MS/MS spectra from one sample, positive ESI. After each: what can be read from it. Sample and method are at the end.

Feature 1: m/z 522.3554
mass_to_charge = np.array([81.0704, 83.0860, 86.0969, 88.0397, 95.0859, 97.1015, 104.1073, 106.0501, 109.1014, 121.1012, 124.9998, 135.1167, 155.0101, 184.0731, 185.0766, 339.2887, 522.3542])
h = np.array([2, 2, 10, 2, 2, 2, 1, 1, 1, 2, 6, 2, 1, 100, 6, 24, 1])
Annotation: The ion is C26H53NO7P+. Likely class: Glycerophospholipids. (p = 1.00). Observed at 6.1 min.
Assigned peaks: m/z 86.0969 C5H12N+; m/z 124.9998 C2H6O4P+; m/z 184.0731 C5H15NO4P+; m/z 339.2887 C21H39O3+; m/z 522.3542 precursor

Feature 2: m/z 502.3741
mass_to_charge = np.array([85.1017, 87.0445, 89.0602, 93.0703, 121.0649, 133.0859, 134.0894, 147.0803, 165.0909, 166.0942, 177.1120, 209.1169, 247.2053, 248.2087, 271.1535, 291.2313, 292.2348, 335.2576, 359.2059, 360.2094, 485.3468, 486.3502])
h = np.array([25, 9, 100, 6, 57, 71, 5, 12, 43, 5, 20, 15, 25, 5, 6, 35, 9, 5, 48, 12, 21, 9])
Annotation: The ion is C27H52NO7+. Likely class: Benzene and substituted derivatives. (p = 1.00). Observed at 6.7 min.
Assigned peaks: m/z 85.1017 C6H13+; m/z 87.0445 C4H7O2+; m/z 93.0703 C7H9+; m/z 121.0649 C8H9O+; m/z 147.0803 C10H11O+; m/z 165.0909 C10H13O2+; m/z 209.1169 C12H17O3+; m/z 247.2053 C17H27O+; m/z 271.1535 C14H23O5+; m/z 359.2059 C18H31O7+; m/z 485.3468 C27H49O7+

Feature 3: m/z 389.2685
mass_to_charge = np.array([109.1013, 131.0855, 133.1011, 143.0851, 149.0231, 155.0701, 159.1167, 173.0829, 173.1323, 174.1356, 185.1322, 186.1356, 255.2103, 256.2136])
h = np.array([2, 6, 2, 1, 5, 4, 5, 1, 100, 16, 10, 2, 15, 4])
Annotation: The ion is C24H37O4+. Likely class: Prenol lipids. (p = 1.00). Observed at 6.8 min.
Assigned peaks: m/z 131.0855 C10H11+; m/z 149.0231 C8H5O3+; m/z 159.1167 C12H15+; m/z 173.1323 C13H17+; m/z 185.1322 C14H17+; m/z 255.2103 C19H27+

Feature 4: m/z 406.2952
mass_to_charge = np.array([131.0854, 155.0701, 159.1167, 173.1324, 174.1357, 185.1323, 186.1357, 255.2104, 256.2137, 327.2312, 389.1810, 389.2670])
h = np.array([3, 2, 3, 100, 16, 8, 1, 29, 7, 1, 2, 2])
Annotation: The ion is C24H40NO4+. Likely class: Prenol lipids. (p = 1.00). Observed at 6.9 min.
Assigned peaks: m/z 173.1324 C13H17+; m/z 185.1323 C14H17+; m/z 255.2104 C19H27+

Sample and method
Sample origin: Homo sapiens
Acquired on: Q Exactive
Preparation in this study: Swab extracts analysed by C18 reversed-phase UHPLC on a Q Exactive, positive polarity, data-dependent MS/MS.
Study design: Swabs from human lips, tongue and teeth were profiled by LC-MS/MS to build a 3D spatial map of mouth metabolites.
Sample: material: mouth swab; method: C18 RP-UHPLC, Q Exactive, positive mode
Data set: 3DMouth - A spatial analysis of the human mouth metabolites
